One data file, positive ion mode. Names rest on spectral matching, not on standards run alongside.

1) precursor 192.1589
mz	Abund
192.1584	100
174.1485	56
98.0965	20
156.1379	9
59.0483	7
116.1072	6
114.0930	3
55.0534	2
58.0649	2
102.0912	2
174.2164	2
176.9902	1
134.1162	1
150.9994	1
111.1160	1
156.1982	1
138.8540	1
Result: Putatively Triisopropanolamine (C9H21NO3, [M+H]+): CC(O)CN(CC(C)O)CC(C)O Regioisomers cannot be ruled out by MS2. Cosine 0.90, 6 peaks. It comes off at 0.5 min.
Peak formulas, by exact mass: 192.1584 = C9H22NO3+ precursor; 174.1485 = C9H20NO2+ loss of H2O; 156.1379 = C9H18NO+ loss of 2 H2O; 116.1072 = C6H14NO+ loss of C3H8O2; 98.0965 = C6H12N+ loss of C3H10O3; 59.0483 = C3H7O+ loss of C6H15NO2

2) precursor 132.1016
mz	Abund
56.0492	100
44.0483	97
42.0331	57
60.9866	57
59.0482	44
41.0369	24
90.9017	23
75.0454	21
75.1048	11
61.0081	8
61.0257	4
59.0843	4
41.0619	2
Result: Ion C6H14NO2+, likely [M+H]+ of C6H13NO2; structure open. Confidence 0.91. It comes off at 0.6 min.
Peak formulas, by exact mass: 59.0482 = C3H7O+ loss of C3H7NO; 56.0492 = C3H6N+ loss of C3H8O2; 44.0483 = C2H6N+ loss of C4H8O2; 42.0331 = C2H4N+ loss of C4H10O2
Chance of each structure for C6H13NO2 [M+H]+: Isoleucine, CCC(C)C(N)C(=O)O: 0.31; (2,2-dimethyl-1,3-dioxolan-4-yl)methanamine, CC1(C)OCC(CN)O1: 0.06; not listed: 0.63

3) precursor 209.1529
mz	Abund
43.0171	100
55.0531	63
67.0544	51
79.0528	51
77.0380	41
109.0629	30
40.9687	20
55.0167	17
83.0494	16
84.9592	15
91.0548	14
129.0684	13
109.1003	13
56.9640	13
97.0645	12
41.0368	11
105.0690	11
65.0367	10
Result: Ion formula C13H21O2+; adduct and structure open. Confidence 1.00. It comes off at 1.3 min.
Peak formulas, by exact mass: 129.0684 = C10H9+ loss of C3H12O2; 109.1003 = C8H13+ loss of C5H8O2; 105.0690 = C8H9+ loss of C5H12O2; 97.0645 = C6H9O+ loss of C7H12O; 91.0548 = C7H7+ loss of C6H14O2; 83.0494 = C5H7O+ loss of C8H14O; 79.0528 = C6H7+ loss of C7H14O2; 77.0380 = C6H5+ loss of C7H16O2; 67.0544 = C5H7+ loss of C8H14O2; 55.0531 = C4H7+ loss of C9H14O2; 55.0167 = C3H3O+ loss of C10H18O; 43.0171 = C2H3O+ loss of C11H18O

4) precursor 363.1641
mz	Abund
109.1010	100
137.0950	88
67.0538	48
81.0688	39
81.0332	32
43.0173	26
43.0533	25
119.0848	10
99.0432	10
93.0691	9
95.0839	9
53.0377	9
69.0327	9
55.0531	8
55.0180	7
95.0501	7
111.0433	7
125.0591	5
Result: Ion C16H27O9+, likely [M+H]+ of C16H26O9; structure open. Confidence 0.95. It comes off at 1.4 min.
Peak formulas, by exact mass: 137.0950 = C9H13O+; 125.0591 = C7H9O2+; 119.0848 = C9H11+; 111.0433 = C6H7O2+; 109.1010 = C8H13+; 99.0432 = C5H7O2+; 95.0501 = C6H7O+; 93.0691 = C7H9+; 81.0688 = C6H9+; 81.0332 = C5H5O+; 69.0327 = C4H5O+; 67.0538 = C5H7+; 55.0531 = C4H7+; 55.0180 = C3H3O+; 53.0377 = C4H5+; 43.0533 = C3H7+; 43.0173 = C2H3O+

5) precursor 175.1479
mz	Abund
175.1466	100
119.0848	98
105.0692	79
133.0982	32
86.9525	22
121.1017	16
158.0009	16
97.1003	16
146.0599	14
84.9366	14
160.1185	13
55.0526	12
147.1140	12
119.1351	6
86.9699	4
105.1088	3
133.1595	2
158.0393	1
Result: Ion formula C13H19+; adduct and structure open. Confidence 0.99. It comes off at 1.4 min.
Peak formulas, by exact mass: 175.1466 = C13H19+ precursor; 121.1017 = C9H13+ loss of C4H6; 119.0848 = C9H11+ loss of C4H8; 105.0692 = C8H9+ loss of C5H10; 97.1003 = C7H13+ loss of C6H6

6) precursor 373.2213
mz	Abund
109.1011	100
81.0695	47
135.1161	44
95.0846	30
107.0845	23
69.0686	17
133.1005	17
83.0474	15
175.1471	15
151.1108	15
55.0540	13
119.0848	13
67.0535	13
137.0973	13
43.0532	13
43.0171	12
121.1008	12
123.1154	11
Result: Ion C19H33O7+, likely [M+H]+ of C19H32O7; structure open. Likely class: Fatty Acyls. Confidence 0.93. It comes off at 1.5 min.
Peak formulas, by exact mass: 175.1471 = C13H19+ loss of C6H14O7; 151.1108 = C10H15O+; 135.1161 = C10H15+; 133.1005 = C10H13+; 123.1154 = C9H15+; 121.1008 = C9H13+; 119.0848 = C9H11+; 109.1011 = C8H13+; 107.0845 = C8H11+; 95.0846 = C7H11+; 81.0695 = C6H9+; 69.0686 = C5H9+; 67.0535 = C5H7+; 55.0540 = C4H7+; 43.0532 = C3H7+; 43.0171 = C2H3O+
Chance of each structure for C19H32O7 [M+H]+: Megastigm-5-en-4-one 9-glucoside, CC1=C(CCC(C)OC2OC(CO)C(O)C(O)C2O)C(C)(C)CCC1=O: 0.07; CC1=CC(=O)CC(C)(C)C1CCC(C)OC1OC(CO)C(O)C(O)C1O: 0.04; not listed: 0.89

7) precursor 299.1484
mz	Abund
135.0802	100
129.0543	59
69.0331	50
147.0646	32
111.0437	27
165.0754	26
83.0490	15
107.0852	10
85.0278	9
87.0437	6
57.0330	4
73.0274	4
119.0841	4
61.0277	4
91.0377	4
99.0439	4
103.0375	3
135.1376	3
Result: Ion C15H23O6+, likely [M+H]+ of C15H22O6; structure open. Confidence 0.98. It comes off at 1.5 min.
Peak formulas, by exact mass: 165.0754 = C6H13O5+ loss of C9H10O; 147.0646 = C6H11O4+ loss of C9H12O2; 135.0802 = C9H11O+ loss of C6H12O5; 129.0543 = C6H9O3+ loss of C9H14O3; 111.0437 = C6H7O2+ loss of C9H16O4; 107.0852 = C8H11+ loss of C7H12O6; 87.0437 = C4H7O2+; 85.0278 = C4H5O2+; 83.0490 = C5H7O+; 69.0331 = C4H5O+; 57.0330 = C3H5O+
Chance of each structure for C15H22O6 [M+H]+: Cc1ccc(C2OCC(O)C(C(O)C(O)CO)O2)cc1C: 0.14; Cc1ccc(C2OC(CO)C(O)C(C(O)CO)O2)cc1C: 0.11; Cc1ccc(C2OCC(O)C(C(O)C(O)CO)O2)c(C)c1: 0.05; not listed: 0.70

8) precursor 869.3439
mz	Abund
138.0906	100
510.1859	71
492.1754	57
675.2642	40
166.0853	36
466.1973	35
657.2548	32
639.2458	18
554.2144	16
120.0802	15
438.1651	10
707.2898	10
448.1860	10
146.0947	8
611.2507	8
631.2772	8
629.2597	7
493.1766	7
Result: Ion C42H53N4O16+, likely [M+H]+ of C42H52N4O16; structure open. Likely class: Tetrapyrroles and derivatives. Confidence 0.92. It comes off at 1.5 min.
Peak formulas, by exact mass: 707.2898 = C36H43N4O11+ loss of C6H10O5; 438.1651 = C23H24N3O6+; 166.0853 = C9H12NO2+; 138.0906 = C8H12NO+; 120.0802 = C8H10N+

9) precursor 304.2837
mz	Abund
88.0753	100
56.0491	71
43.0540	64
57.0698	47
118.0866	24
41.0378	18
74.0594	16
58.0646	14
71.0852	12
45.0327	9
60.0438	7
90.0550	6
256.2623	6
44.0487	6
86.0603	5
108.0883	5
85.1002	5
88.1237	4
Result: Ion formula C17H38NO3+; adduct and structure open. Likely class: Organonitrogen compounds. Confidence 0.98. It comes off at 1.6 min.
Peak formulas, by exact mass: 256.2623 = C16H34NO+ loss of CH4O2; 118.0866 = C5H12NO2+ loss of C12H26O; 90.0550 = C3H8NO2+; 88.0753 = C4H10NO+; 86.0603 = C4H8NO+; 85.1002 = C6H13+; 74.0594 = C3H8NO+; 71.0852 = C5H11+; 60.0438 = C2H6NO+; 58.0646 = C3H8N+; 57.0698 = C4H9+; 56.0491 = C3H6N+; 45.0327 = C2H5O+; 44.0487 = C2H6N+; 43.0540 = C3H7+; 41.0378 = C3H5+
Chance of each structure: dodecyl-bis(2-hydroxyethyl)-(hydroxymethyl)azanium, CCCCCCCCCCCC[N+](CO)(CCO)CCO as [M]+: 0.18; N,N-bis(2-hydroxyethyl)tridecan-1-amine oxide, CCCCCCCCCCCCC[N+]([O-])(CCO)CCO as [M+H]+: 0.05; CCCCCCCCCCCCO[N+](C)(CCO)CCO as [M]+ (in silico): 0.04; not listed: 0.73

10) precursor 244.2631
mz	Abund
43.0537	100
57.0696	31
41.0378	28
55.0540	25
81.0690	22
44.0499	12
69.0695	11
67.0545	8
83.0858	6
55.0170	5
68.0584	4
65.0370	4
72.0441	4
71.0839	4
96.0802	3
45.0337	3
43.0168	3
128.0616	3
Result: Ion C15H34NO+, likely [M+H]+ of C15H33NO; structure open. Confidence 0.92. It comes off at 1.7 min.
Peak formulas, by exact mass: 83.0858 = C6H11+ loss of C9H23NO; 81.0690 = C6H9+ loss of C9H25NO; 69.0695 = C5H9+ loss of C10H25NO; 67.0545 = C5H7+ loss of C10H27NO; 57.0696 = C4H9+ loss of C11H25NO; 55.0540 = C4H7+ loss of C11H27NO; 44.0499 = C2H6N+; 43.0537 = C3H7+; 41.0378 = C3H5+
Chance of each structure for C15H33NO [M+H]+: 2-(tridecan-2-ylamino)ethanol, CCCCCCCCCCCC(C)NCCO: 0.45; 2-tridecoxyethanamine, CCCCCCCCCCCCCOCCN: 0.05; not listed: 0.50

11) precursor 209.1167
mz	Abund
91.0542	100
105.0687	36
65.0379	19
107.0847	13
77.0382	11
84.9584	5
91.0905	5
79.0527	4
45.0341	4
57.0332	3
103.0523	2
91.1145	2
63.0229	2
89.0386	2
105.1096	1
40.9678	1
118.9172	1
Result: Ion C12H17O3+, likely [M+H]+ of C12H16O3; structure open. Likely class: Benzene and substituted derivatives. Confidence 0.99. It comes off at 1.7 min.
Peak formulas, by exact mass: 107.0847 = C8H11+ loss of C4H6O3; 105.0687 = C8H9+ loss of C4H8O3; 91.0542 = C7H7+ loss of C5H10O3; 77.0382 = C6H5+ loss of C6H12O3; 65.0379 = C5H5+ loss of C7H12O3

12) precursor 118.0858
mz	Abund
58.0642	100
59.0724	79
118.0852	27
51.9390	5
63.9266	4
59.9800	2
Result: Ion formula C5H12NO2+; adduct and structure open. Likely class: Carboxylic acids and derivatives. Confidence 1.00. It comes off at 2.1 min.
Peak formulas, by exact mass: 118.0852 = C5H12NO2+ precursor; 58.0642 = C3H8N+ loss of C2H4O2

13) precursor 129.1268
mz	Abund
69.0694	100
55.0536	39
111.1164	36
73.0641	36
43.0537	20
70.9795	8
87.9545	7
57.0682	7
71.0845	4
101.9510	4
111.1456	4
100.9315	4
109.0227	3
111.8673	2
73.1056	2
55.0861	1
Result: Ion formula C8H17O+; adduct and structure open. Confidence 0.99. It comes off at 2.4 min.
Peak formulas, by exact mass: 111.1164 = C8H15+ loss of H2O; 73.0641 = C4H9O+ loss of C4H8; 71.0845 = C5H11+ loss of C3H6O; 69.0694 = C5H9+ loss of C3H8O; 55.0536 = C4H7+ loss of C4H10O; 43.0537 = C3H7+ loss of C5H10O

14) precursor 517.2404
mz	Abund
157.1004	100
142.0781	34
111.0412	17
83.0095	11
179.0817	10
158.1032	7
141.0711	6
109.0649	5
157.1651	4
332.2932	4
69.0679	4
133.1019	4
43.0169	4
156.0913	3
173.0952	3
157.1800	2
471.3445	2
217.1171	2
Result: Ion C26H38NaO9+, likely [M+Na]+ of C26H38O9; structure open. Likely class: Prenol lipids. This ion alone may not settle the call. Confidence 0.90. It comes off at 2.8 min.
Peak formulas, by exact mass: 157.1004 = C12H13+; 142.0781 = C11H10+•; 133.1019 = C10H13+; 111.0412 = C4H8NaO2+; 109.0649 = C7H9O+; 83.0095 = C2H4NaO2+

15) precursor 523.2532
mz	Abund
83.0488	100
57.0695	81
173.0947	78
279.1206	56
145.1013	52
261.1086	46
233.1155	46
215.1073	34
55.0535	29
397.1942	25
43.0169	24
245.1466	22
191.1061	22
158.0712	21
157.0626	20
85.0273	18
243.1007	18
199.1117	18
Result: Ion C27H39O10+, likely [M+H]+ of C27H38O10; structure open. Confidence 0.94. It comes off at 2.8 min.
Peak formulas, by exact mass: 279.1206 = C15H19O5+; 243.1007 = C15H15O3+; 233.1155 = C14H17O3+; 215.1073 = C14H15O2+; 199.1117 = C14H15O+; 191.1061 = C12H15O2+; 173.0947 = C12H13O+; 158.0712 = C11H10O+•; 145.1013 = C11H13+; 85.0273 = C4H5O2+; 83.0488 = C5H7O+; 57.0695 = C4H9+; 55.0535 = C4H7+; 43.0169 = C2H3O+
Chance of each structure for C27H38O10 [M+H]+: Trilobolide, CC=C(C)C(=O)OC1CC2C(=C1C)C1OC(=O)C(C)(O)C1(O)C(OC(=O)C(C)CC)CC2(C)OC(C)=O: 0.26; not listed: 0.74

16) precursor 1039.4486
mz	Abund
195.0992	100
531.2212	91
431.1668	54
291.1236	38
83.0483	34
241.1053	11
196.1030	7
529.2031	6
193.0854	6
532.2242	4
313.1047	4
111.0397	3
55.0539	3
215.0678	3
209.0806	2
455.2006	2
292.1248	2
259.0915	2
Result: Ion formula C52H72NaO20+; adduct and structure open. Likely class: Benzodioxoles. Confidence 0.99. It comes off at 3.4 min.
Peak formulas, by exact mass: 291.1236 = C16H19O5+; 195.0992 = C9H16NaO3+; 193.0854 = C11H13O3+; 83.0483 = C5H7O+

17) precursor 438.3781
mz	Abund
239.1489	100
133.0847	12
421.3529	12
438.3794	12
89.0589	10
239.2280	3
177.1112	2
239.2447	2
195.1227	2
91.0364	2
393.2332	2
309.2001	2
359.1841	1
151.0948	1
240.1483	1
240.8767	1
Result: Ion C23H52NO6+, likely [M+NH4]+ of C23H48O6; structure open. Likely class: Organooxygen compounds. Confidence 0.93. It comes off at 4.0 min.
Peak formulas, by exact mass: 438.3794 = C23H52NO6+ precursor; 421.3529 = C23H49O6+ loss of NH3; 239.1489 = C10H23O6+ loss of C13H29N
Chance of each structure for C23H48O6 [M+NH4]+: 2-[2-[2-[2-(2-tridecoxyethoxy)ethoxy]ethoxy]ethoxy]ethanol, CCCCCCCCCCCCCOCCOCCOCCOCCOCCO: 0.16; CCCCCCCCCCCC(C)OCCOCCOCCOCCOCCO (in silico): 0.12; not listed: 0.72

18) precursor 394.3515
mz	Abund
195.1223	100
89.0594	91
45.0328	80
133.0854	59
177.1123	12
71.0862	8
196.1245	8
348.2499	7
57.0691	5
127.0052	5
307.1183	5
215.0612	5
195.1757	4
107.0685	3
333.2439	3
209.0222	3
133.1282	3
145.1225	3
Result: Ion C21H48NO5+, likely [M+NH4]+ of C21H44O5; structure open. Likely class: Organooxygen compounds. Confidence 0.94. It comes off at 4.1 min.
Peak formulas, by exact mass: 195.1223 = C8H19O5+ loss of C13H29N; 71.0862 = C5H11+; 57.0691 = C4H9+; 45.0328 = C2H5O+
Chance of each structure for C21H44O5 [M+NH4]+: 2-[2-[2-(2-tridecoxyethoxy)ethoxy]ethoxy]ethanol, CCCCCCCCCCCCCOCCOCCOCCOCCO: 0.13; 2-[2-[2-(2-tridecan-7-yloxyethoxy)ethoxy]ethoxy]ethanol, CCCCCCC(CCCCCC)OCCOCCOCCOCCO: 0.06; CCCCCCCCCCCC(C)OCCOCCOCCOCCO (in silico): 0.04; not listed: 0.77

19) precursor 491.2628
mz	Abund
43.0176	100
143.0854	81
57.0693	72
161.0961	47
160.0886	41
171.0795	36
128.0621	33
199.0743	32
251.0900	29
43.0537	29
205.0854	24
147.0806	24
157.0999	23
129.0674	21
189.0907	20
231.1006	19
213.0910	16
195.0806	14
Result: Ion formula C27H39O8+; adduct and structure open. Confidence 0.93. It comes off at 4.3 min.
Peak formulas, by exact mass: 251.0900 = C13H15O5+; 231.1006 = C14H15O3+; 213.0910 = C14H13O2+; 205.0854 = C12H13O3+; 199.0743 = C13H11O2+; 195.0806 = C14H11O+; 189.0907 = C12H13O2+; 171.0795 = C12H11O+; 161.0961 = C11H13O+; 160.0886 = C11H12O+•; 157.0999 = C12H13+; 147.0806 = C10H11O+; 143.0854 = C11H11+; 128.0621 = C10H8+•; 57.0693 = C4H9+; 43.0537 = C3H7+; 43.0176 = C2H3O+

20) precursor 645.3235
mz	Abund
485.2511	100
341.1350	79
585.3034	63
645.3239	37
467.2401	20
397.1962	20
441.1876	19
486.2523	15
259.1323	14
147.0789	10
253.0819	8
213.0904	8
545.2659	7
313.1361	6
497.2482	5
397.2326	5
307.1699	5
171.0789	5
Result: Ion C33H50NaO11+, likely [M+Na]+ of C33H50O11; structure open. Likely class: Carboxylic acids and derivatives. Confidence 0.96. It comes off at 4.5 min.
Peak formulas, by exact mass: 645.3239 = C33H50NaO11+ precursor; 497.2482 = C27H38NaO7+ loss of C6H12O4; 467.2401 = C26H36NaO6+ loss of C7H14O5; 441.1876 = C23H30NaO7+; 397.2326 = C23H34NaO4+; 397.1962 = C22H30NaO5+; 307.1699 = C21H23O2+; 259.1323 = C16H19O3+; 253.0819 = C14H14NaO3+; 213.0904 = C14H13O2+; 171.0789 = C12H11O+; 147.0789 = C10H11O+
Chance of each structure for C33H50O11 [M+Na]+: CC=C(C)C(=O)OC1C(C)=C2C(C1OC(=O)CCCCCCC)C(C)(OC(C)=O)CC(OC(=O)CCC)C1(O)CC(O)OC21 (in silico): 0.06; CC=C(C)C(=O)OC1C(C)=C2C(C1OC(=O)CCCCCCC)C(C)(OC(C)=O)CC(OC(=O)CCC)C1(O)C(O)COC21 (in silico): 0.04; not listed: 0.90

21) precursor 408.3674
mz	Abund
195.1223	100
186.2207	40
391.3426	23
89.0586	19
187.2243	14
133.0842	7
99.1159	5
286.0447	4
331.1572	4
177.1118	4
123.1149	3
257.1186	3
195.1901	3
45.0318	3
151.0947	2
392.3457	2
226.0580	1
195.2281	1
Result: Ion formula C22H50NO5+; adduct and structure open. Likely class: Organooxygen compounds. Confidence 1.00. It comes off at 4.6 min.
Peak formulas, by exact mass: 391.3426 = C22H47O5+ loss of NH3; 195.1223 = C8H19O5+; 186.2207 = C12H28N+; 99.1159 = C7H15+

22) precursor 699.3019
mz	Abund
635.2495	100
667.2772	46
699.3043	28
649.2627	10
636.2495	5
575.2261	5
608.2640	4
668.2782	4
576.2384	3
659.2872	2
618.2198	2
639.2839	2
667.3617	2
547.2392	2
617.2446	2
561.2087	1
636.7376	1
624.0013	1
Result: Ion C38H43N4O9+, likely [M+H]+ of C38H42N4O9; structure open. Likely class: Tetrapyrroles and derivatives. Confidence 0.96. It comes off at 5.1 min.
Peak formulas, by exact mass: 699.3043 = C38H43N4O9+ precursor; 667.2772 = C37H39N4O8+ loss of CH4O; 649.2627 = C37H37N4O7+ loss of CH6O2; 635.2495 = C36H35N4O7+ loss of C2H8O2; 608.2640 = C37H38NO7+ loss of CH5N3O2; 575.2261 = C33H35O9+ loss of C5H8N4
Chance of each structure for C38H42N4O9 [M+H]+: COC(=O)CCC1=C(CC(=O)OC)c2cc3[nH]c(cc4nc(cc5[nH]c(cc1n2)c(CCC(=O)OC)c5CC(=O)OC)C(C)(C)C4=O)c(C)c3C: 0.10; COC(=O)CCC1=C(CC(=O)OC)c2cc3[nH]c(cc4nc(cc5[nH]c(cc1n2)c(CCC(=O)OC)c5CC(=O)OC)C(=O)C4(C)C)c(C)c3C: 0.08; CCc1c(C)c2cc3[nH]c(cc4nc(c(C(C(=O)OC)C(=O)OC)c5nc(cc1[nH]2)C(C)=C5C(=O)OC)C(CCC(=O)OC)C4C)c(C)c3C=O (in silico): 0.04; not listed: 0.78

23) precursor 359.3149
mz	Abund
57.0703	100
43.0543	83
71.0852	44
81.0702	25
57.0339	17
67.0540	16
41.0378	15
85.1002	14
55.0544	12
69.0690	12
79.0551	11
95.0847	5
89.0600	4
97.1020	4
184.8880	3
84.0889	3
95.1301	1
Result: Ion C21H43O4+, likely [M+H]+ of C21H42O4; structure open. Likely class: Glycerolipids. Confidence 0.99. It comes off at 5.2 min.
Peak formulas, by exact mass: 95.0847 = C7H11+; 85.1002 = C6H13+; 81.0702 = C6H9+; 79.0551 = C6H7+; 71.0852 = C5H11+; 69.0690 = C5H9+; 67.0540 = C5H7+; 57.0703 = C4H9+; 57.0339 = C3H5O+; 55.0544 = C4H7+; 43.0543 = C3H7+; 41.0378 = C3H5+

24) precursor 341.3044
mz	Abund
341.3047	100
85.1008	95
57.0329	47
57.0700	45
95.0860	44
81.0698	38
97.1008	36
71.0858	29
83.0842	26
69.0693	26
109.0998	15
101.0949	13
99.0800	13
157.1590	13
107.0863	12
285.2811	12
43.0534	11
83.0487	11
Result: Ion formula C21H41O3+; adduct and structure open. Likely class: Glycerolipids. Confidence 1.00. It comes off at 5.3 min.
Peak formulas, by exact mass: 341.3047 = C21H41O3+ precursor; 157.1590 = C10H21O+ loss of C11H20O2; 109.0998 = C8H13+; 107.0863 = C8H11+; 101.0949 = C6H13O+; 99.0800 = C6H11O+; 97.1008 = C7H13+; 95.0860 = C7H11+; 85.1008 = C6H13+; 83.0842 = C6H11+; 83.0487 = C5H7O+; 81.0698 = C6H9+; 71.0858 = C5H11+; 69.0693 = C5H9+; 57.0700 = C4H9+; 57.0329 = C3H5O+; 43.0534 = C3H7+

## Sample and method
Species: Thapsia garganica
Preparation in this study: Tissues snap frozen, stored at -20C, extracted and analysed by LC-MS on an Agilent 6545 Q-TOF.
Study: Thapsia Chemical Defense
Repository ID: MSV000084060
